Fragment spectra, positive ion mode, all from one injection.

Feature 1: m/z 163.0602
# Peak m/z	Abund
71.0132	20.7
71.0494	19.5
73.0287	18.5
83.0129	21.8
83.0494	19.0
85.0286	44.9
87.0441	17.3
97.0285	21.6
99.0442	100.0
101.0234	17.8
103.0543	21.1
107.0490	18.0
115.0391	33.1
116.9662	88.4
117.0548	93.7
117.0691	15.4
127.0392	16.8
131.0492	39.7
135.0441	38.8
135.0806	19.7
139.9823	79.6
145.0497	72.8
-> The ion is C6H11O5+. (p = 1.00). Retention time: 0.6 min.
Peak formulas, by exact mass: 71.0132 C3H3O2+ (loss of C3H8O3) | 71.0494 C4H7O+ (loss of C2H4O4) | 73.0287 C3H5O2+ (loss of C3H6O3) | 83.0129 C4H3O2+ (loss of C2H8O3) | 83.0494 C5H7O+ (loss of CH4O4) | 85.0286 C4H5O2+ (loss of C2H6O3) | 87.0441 C4H7O2+ (loss of C2H4O3) | 97.0285 C5H5O2+ (loss of CH6O3) | 99.0442 C5H7O2+ (loss of CH2O2 + H2O) | 101.0234 C4H5O3+ (loss of C2H6O2) | 115.0391 C5H7O3+ (loss of CH4O2) | 117.0548 C5H9O3+ (loss of CH2O2) | 127.0392 C6H7O3+ (loss of 2 H2O) | 145.0497 C6H9O4+ (loss of H2O)

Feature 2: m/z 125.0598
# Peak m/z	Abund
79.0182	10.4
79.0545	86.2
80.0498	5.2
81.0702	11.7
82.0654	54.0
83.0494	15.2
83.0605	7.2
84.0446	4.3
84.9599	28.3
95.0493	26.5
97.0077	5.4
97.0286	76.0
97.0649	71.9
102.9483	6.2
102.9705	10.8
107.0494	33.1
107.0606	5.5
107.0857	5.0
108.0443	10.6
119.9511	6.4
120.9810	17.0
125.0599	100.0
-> The ion is C7H9O2+. (p = 1.00). Retention time: 0.7 min.
Peak formulas, by exact mass: 79.0182 C5H3O+ (loss of C2H6O) | 79.0545 C6H7+ (loss of CH2O2) | 81.0702 C6H9+ (loss of CO2) | 83.0494 C5H7O+ (loss of C2H2O) | 95.0493 C6H7O+ (loss of CH2O) | 97.0286 C5H5O2+ (loss of C2H4) | 97.0649 C6H9O+ (loss of CO) | 107.0494 C7H7O+ (loss of H2O) | 125.0599 C7H9O2+ precursor

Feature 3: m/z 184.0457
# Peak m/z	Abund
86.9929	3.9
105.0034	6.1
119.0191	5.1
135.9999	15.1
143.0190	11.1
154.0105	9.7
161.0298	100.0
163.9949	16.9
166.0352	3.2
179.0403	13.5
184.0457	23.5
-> No confident match or formula. Retention time: 0.8 min.

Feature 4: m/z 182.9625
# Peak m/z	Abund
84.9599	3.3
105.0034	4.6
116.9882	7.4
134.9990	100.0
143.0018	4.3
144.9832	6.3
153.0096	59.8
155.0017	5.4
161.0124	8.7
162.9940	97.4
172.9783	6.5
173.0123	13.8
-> No annotation. Retention time: 0.9 min.

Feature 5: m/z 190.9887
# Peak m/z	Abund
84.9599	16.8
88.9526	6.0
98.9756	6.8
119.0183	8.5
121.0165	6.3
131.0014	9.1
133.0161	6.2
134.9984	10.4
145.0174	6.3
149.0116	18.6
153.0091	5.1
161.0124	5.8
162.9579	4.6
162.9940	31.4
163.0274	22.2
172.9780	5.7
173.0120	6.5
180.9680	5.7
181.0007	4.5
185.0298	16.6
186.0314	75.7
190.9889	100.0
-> No confident match or formula. Retention time: 0.9 min.

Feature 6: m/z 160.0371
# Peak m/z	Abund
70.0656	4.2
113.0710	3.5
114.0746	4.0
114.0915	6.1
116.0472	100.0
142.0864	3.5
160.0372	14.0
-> Ion C7H7NNaO2+, likely [M+Na]+ of C7H7NO2; structure open. (p = 0.97). Retention time: 1.2 min.
Structure candidates for C7H7NO2 [M+Na]+, most likely first: 2-Pyridylacetic acid, O=C(O)Cc1ccccn1, p=0.12 | 6-methylpyridine-2-carboxylic acid, Cc1cccc(C(=O)O)n1, p=0.06 | other, p=0.82
Peak formulas, by exact mass: 116.0472 C6H7NNa+ (loss of CO2) | 160.0372 C7H7NNaO2+ precursor

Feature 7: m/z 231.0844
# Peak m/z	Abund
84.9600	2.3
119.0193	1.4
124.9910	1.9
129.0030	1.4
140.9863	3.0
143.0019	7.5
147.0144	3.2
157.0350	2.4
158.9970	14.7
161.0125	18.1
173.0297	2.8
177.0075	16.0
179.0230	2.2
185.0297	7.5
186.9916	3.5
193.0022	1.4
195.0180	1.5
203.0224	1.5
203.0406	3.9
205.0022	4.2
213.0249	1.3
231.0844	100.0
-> Unknown. Retention time: 1.4 min.

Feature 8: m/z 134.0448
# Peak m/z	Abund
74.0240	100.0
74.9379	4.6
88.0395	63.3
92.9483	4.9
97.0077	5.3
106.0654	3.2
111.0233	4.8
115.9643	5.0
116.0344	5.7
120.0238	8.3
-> [M+H]+ of C4H7NO4: Aspartic acid, NC(CC(=O)O)C(=O)O. (p = 0.95). Retention time: 1.4 min.
Structure candidates for C4H7NO4 [M+H]+, most likely first: Aspartic acid, NC(CC(=O)O)C(=O)O, p=0.95 | other, p=0.05
Peak formulas, by exact mass: 74.0240 C2H4NO2+ (loss of C2H4O2) | 88.0395 C3H6NO2+ (loss of CH2O2) | 116.0344 C4H6NO3+ (loss of H2O)

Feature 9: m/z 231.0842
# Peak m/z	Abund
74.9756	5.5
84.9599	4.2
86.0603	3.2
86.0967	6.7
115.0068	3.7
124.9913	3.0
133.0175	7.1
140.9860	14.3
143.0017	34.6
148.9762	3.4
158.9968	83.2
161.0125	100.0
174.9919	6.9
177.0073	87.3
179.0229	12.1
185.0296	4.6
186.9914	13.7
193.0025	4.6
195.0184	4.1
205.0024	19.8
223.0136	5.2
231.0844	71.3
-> Unassigned. Retention time: 1.5 min.

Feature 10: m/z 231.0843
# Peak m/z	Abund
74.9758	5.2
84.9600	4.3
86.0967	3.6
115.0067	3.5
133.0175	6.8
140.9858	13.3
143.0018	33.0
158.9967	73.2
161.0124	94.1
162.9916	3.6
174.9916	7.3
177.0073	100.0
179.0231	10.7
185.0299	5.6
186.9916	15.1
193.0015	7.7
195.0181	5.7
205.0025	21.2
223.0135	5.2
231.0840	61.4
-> Not annotated. Retention time: 1.7 min.

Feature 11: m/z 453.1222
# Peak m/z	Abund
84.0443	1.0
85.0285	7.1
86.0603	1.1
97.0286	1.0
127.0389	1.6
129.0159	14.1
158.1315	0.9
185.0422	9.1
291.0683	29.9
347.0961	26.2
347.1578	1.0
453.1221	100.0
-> Ion C15H26NaO14+, likely [M+Na]+ of C15H26O14; structure open. (p = 0.98). Retention time: 1.7 min.
Structure candidates for C15H26O14 [M+Na]+, most likely first: A-Mannopyranosyl-(1->2)-a-glucopyran, O=C(O)C(CO)OC1OC(CO)C(O)C(O)C1OC1OC(CO)C(O)C(O)C1O, p=0.07 | 2-O-[alpha-glucosyl-(1->6)-glucosyl]-glyceric acid, O=C(O)C(CO)OC1OC(COC2OC(CO)C(O)C(O)C2O)C(O)C(O)C1O, p=0.05 | other, p=0.88
Peak formulas, by exact mass: 85.0285 C4H5O2+ | 127.0389 C6H7O3+ | 129.0159 C3H6NaO4+ | 185.0422 C6H10NaO5+ | 291.0683 C9H16NaO9+ | 347.0961 C12H20NaO10+ | 453.1221 C15H26NaO14+ precursor

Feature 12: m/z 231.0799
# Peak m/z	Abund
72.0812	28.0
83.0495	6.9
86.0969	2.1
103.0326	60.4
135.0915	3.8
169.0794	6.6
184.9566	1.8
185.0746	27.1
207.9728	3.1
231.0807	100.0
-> The ion is C9H15N2O3S+. (p = 0.91). Retention time: 7.3 min.
Peak formulas, by exact mass: 72.0812 C4H10N+ | 83.0495 C5H7O+ | 103.0326 C3H7N2S+ | 135.0915 C8H11N2+ (loss of CH4O3S) | 169.0794 C8H13N2S+ (loss of CH2O3) | 185.0746 C8H13N2OS+ (loss of CH2O2) | 231.0807 C9H15N2O3S+ precursor

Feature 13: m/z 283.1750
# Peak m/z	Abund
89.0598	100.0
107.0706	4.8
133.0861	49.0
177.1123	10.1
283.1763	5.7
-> The ion is C12H27O7+. Class: Organooxygen compounds. (p = 1.00). Retention time: 7.9 min.
Peak formulas, by exact mass: 89.0598 C4H9O2+ | 107.0706 C4H11O3+ | 133.0861 C6H13O3+ | 177.1123 C8H17O4+ | 283.1763 C12H27O7+ precursor

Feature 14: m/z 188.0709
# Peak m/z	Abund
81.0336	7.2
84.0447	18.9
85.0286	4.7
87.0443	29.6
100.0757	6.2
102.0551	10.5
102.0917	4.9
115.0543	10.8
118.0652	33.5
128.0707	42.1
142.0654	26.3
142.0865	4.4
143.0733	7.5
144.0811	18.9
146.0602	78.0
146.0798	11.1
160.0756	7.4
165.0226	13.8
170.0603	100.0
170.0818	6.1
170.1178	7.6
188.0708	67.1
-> The ion is C11H10NO2+. (p = 1.00). Retention time: 7.9 min.
Peak formulas, by exact mass: 81.0336 C5H5O+ | 84.0447 C4H6NO+ | 85.0286 C4H5O2+ | 115.0543 C9H7+ (loss of C2H3NO2) | 118.0652 C8H8N+ (loss of C3H2O2) | 142.0654 C10H8N+ (loss of CH2O2) | 144.0811 C10H10N+ (loss of CO2) | 146.0602 C9H8NO+ (loss of C2H2O) | 160.0756 C10H10NO+ (loss of CO) | 170.0603 C11H8NO+ (loss of H2O) | 188.0708 C11H10NO2+ precursor

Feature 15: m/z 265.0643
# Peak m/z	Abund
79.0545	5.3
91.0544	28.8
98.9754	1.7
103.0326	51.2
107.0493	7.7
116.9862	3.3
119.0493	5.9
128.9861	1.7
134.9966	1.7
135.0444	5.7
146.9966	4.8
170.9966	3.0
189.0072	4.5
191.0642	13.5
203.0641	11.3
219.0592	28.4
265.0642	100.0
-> Ion C12H13N2O3S+, likely [M+H]+ of C12H12N2O3S; structure open. (p = 0.76). Retention time: 8.0 min.
Peak formulas, by exact mass: 79.0545 C6H7+ | 91.0544 C7H7+ | 103.0326 C3H7N2S+ | 107.0493 C7H7O+ | 119.0493 C8H7O+ | 135.0444 C8H7O2+ | 191.0642 C10H11N2S+ (loss of C2H2O3) | 203.0641 C11H11N2S+ (loss of CH2O3) | 219.0592 C11H11N2OS+ (loss of CH2O2) | 265.0642 C12H13N2O3S+ precursor

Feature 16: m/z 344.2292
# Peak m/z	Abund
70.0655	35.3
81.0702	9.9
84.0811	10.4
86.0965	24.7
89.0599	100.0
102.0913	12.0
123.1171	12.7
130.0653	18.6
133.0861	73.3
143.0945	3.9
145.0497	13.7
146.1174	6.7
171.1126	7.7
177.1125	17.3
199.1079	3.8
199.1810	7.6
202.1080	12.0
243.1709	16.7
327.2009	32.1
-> The ion is C14H34NO8+. Class: Organooxygen compounds. (p = 1.00). Retention time: 8.0 min.
Peak formulas, by exact mass: 81.0702 C6H9+ | 89.0599 C4H9O2+ | 123.1171 C9H15+ | 133.0861 C6H13O3+ | 145.0497 C6H9O4+ | 177.1125 C8H17O4+ | 327.2009 C14H31O8+ (loss of NH3)

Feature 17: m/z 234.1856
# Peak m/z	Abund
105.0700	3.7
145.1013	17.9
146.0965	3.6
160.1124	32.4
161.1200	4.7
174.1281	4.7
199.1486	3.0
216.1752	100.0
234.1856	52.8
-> Ion C15H24NO+, likely [M+H]+ of C15H23NO; structure open. (p = 0.97). Retention time: 8.1 min.
Structure candidates for C15H23NO [M+H]+, most likely first: Cananodine, Cc1ccc2c(n1)CC(C(C)(C)O)CCC2C, p=0.10 | other, p=0.90
Peak formulas, by exact mass: 145.1013 C11H13+ (loss of C4H11NO) | 160.1124 C11H14N+ (loss of C4H10O) | 174.1281 C12H16N+ (loss of C3H8O) | 216.1752 C15H22N+ (loss of H2O) | 234.1856 C15H24NO+ precursor

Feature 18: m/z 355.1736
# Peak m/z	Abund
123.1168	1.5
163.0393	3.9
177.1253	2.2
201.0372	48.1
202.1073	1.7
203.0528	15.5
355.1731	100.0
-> Ion C16H28NaO7+, likely [M+Na]+ of C16H28O7; structure open. (p = 0.95). Retention time: 8.4 min.
Peak formulas, by exact mass: 163.0393 C9H7O3+ | 177.1253 C10H18NaO+ | 201.0372 C6H10NaO6+ | 203.0528 C6H12NaO6+ | 355.1731 C16H28NaO7+ precursor

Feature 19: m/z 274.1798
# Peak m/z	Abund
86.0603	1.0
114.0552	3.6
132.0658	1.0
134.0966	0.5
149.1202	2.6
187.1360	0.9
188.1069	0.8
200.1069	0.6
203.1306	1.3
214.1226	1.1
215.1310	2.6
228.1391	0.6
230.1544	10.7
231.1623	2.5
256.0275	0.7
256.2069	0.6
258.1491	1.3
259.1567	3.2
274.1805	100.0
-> The ion is C17H24NO2+. (p = 0.98). Retention time: 8.6 min.
Peak formulas, by exact mass: 86.0603 C4H8NO+ | 114.0552 C5H8NO2+ | 134.0966 C9H12N+ | 149.1202 C10H15N+• | 188.1069 C12H14NO+ (loss of C5H10O) | 200.1069 C13H14NO+ (loss of C4H10O) | 203.1306 C13H17NO+• | 214.1226 C14H16NO+ (loss of C3H8O) | 215.1310 C14H17NO+• | 228.1391 C15H18NO+ (loss of C2H6O) | 230.1544 C15H20NO+ (loss of C2H4O) | 231.1623 C15H21NO+• | 258.1491 C16H20NO2+ (loss of CH4) | 259.1567 C16H21NO2+• | 274.1805 C17H24NO2+ precursor

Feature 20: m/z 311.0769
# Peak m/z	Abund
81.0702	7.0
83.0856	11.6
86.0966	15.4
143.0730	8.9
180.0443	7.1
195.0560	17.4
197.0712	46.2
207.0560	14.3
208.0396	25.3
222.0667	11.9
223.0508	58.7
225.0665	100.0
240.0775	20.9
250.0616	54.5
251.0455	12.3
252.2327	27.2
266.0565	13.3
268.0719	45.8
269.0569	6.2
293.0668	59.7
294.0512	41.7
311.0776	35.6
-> Ion C15H11N4O4+, likely [M+H]+ of C15H10N4O4; structure open. (p = 0.92). Retention time: 9.0 min.
Peak formulas, by exact mass: 195.0560 C12H7N2O+ | 197.0712 C12H9N2O+ | 207.0560 C13H7N2O+ | 222.0667 C13H8N3O+ (loss of C2H3NO3) | 223.0508 C13H7N2O2+ (loss of C2H4N2O2) | 225.0665 C13H9N2O2+ (loss of C2H2N2O2) | 240.0775 C13H10N3O2+ (loss of C2HNO2) | 250.0616 C14H8N3O2+ (loss of CH3NO2) | 266.0565 C14H8N3O3+ (loss of CH3NO) | 268.0719 C14H10N3O3+ (loss of HNCO) | 269.0569 C14H9N2O4+ (loss of CH2N2) | 293.0668 C15H9N4O3+ (loss of H2O) | 294.0512 C15H8N3O4+ (loss of NH3) | 311.0776 C15H11N4O4+ precursor

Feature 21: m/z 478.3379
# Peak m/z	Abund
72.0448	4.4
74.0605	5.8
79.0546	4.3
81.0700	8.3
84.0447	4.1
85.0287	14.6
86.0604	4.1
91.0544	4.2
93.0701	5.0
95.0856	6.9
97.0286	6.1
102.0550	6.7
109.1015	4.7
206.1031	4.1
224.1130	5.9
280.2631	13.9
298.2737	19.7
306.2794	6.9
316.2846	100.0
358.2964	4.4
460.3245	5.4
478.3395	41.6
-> The ion is C24H48NO8+. Class: Sphingolipids. (p = 0.96). Retention time: 9.4 min.
Peak formulas, by exact mass: 72.0448 C3H6NO+ | 74.0605 C3H8NO+ | 79.0546 C6H7+ | 81.0700 C6H9+ | 84.0447 C4H6NO+ | 85.0287 C4H5O2+ | 86.0604 C4H8NO+ | 91.0544 C7H7+ | 93.0701 C7H9+ | 95.0856 C7H11+ | 97.0286 C5H5O2+ | 102.0550 C4H8NO2+ | 109.1015 C8H13+ | 206.1031 C8H16NO5+ | 224.1130 C8H18NO6+ | 280.2631 C18H34NO+ | 298.2737 C18H36NO2+ | 316.2846 C18H38NO3+ | 358.2964 C20H40NO4+ | 478.3395 C24H48NO8+ precursor

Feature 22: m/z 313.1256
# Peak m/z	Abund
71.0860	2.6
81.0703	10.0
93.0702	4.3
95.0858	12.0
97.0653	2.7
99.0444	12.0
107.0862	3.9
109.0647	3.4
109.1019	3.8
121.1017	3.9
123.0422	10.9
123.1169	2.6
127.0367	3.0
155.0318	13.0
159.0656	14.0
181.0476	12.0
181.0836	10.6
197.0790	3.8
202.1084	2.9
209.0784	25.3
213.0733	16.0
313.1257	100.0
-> Ion C13H22NaO7+, likely [M+Na]+ of C13H22O7; structure open. (p = 0.91). Retention time: 9.5 min.
Peak formulas, by exact mass: 71.0860 C5H11+ | 81.0703 C6H9+ | 93.0702 C7H9+ | 95.0858 C7H11+ | 97.0653 C6H9O+ | 99.0444 C5H7O2+ | 107.0862 C8H11+ | 109.0647 C7H9O+ | 109.1019 C8H13+ | 121.1017 C9H13+ | 123.0422 C5H8NaO2+ | 123.1169 C9H15+ | 127.0367 C4H8NaO3+ | 155.0318 C5H8NaO4+ | 159.0656 C7H11O4+ | 181.0476 C7H10NaO4+ | 181.0836 C8H14NaO3+ | 197.0790 C8H14NaO4+ | 209.0784 C9H14NaO4+ | 213.0733 C8H14NaO5+ | 313.1257 C13H22NaO7+ precursor

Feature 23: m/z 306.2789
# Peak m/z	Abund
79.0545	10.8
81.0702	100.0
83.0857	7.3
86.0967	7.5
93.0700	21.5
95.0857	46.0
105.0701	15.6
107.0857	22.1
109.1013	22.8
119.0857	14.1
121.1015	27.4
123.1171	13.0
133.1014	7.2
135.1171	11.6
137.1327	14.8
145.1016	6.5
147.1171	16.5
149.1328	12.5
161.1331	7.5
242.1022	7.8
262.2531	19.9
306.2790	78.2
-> The ion is C20H36NO+. (p = 0.99). Retention time: 9.7 min.
Peak formulas, by exact mass: 79.0545 C6H7+ | 81.0702 C6H9+ | 83.0857 C6H11+ | 86.0967 C5H12N+ | 93.0700 C7H9+ | 95.0857 C7H11+ | 105.0701 C8H9+ | 107.0857 C8H11+ | 109.1013 C8H13+ | 119.0857 C9H11+ | 121.1015 C9H13+ | 123.1171 C9H15+ | 133.1014 C10H13+ | 135.1171 C10H15+ | 137.1327 C10H17+ | 145.1016 C11H13+ | 147.1171 C11H15+ | 149.1328 C11H17+ | 161.1331 C12H17+ | 262.2531 C18H32N+ (loss of C2H4O) | 306.2790 C20H36NO+ precursor

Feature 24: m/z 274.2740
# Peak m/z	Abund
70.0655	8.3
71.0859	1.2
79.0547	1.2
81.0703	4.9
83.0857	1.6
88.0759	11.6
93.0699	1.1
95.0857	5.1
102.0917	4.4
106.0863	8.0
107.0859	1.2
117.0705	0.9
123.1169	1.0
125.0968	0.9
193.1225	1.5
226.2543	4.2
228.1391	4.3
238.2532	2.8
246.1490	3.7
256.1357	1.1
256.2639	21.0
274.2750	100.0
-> The ion is C16H36NO2+. (p = 1.00). Retention time: 9.7 min.
Peak formulas, by exact mass: 71.0859 C5H11+ | 79.0547 C6H7+ | 81.0703 C6H9+ | 83.0857 C6H11+ | 93.0699 C7H9+ | 95.0857 C7H11+ | 107.0859 C8H11+ | 123.1169 C9H15+ | 125.0968 C8H13O+ | 226.2543 C15H32N+ (loss of CH4O2) | 238.2532 C16H32N+ (loss of 2 H2O) | 256.2639 C16H34NO+ (loss of H2O) | 274.2750 C16H36NO2+ precursor

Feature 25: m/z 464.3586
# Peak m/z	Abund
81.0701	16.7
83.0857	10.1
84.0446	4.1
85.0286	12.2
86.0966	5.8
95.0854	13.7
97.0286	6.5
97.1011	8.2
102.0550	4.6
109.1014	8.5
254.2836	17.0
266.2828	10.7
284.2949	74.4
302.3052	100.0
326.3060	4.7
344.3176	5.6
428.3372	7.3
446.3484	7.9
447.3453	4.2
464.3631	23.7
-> The ion is C24H50NO7+. (p = 1.00). Retention time: 9.7 min.
Peak formulas, by exact mass: 81.0701 C6H9+ | 83.0857 C6H11+ | 84.0446 C4H6NO+ | 85.0286 C4H5O2+ | 86.0966 C5H12N+ | 95.0854 C7H11+ | 97.0286 C5H5O2+ | 97.1011 C7H13+ | 102.0550 C4H8NO2+ | 109.1014 C8H13+ | 254.2836 C17H36N+ | 284.2949 C18H38NO+ | 302.3052 C18H40NO2+ | 326.3060 C20H40NO2+ | 344.3176 C20H42NO3+ | 428.3372 C24H46NO5+ (loss of 2 H2O) | 446.3484 C24H48NO6+ (loss of H2O) | 464.3631 C24H50NO7+ precursor

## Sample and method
Species named by the depositors: Solanum lycopersicum
Mass spectrometer: Q Exactive
Study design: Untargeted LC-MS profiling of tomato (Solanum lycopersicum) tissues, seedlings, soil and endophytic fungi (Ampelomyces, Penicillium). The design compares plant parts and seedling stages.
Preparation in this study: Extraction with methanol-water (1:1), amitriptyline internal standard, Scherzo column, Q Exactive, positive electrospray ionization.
Material: soil
Method: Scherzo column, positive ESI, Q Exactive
Extract: methanol-water (1:1)
Study: Tomato Endophyte Positive Mode
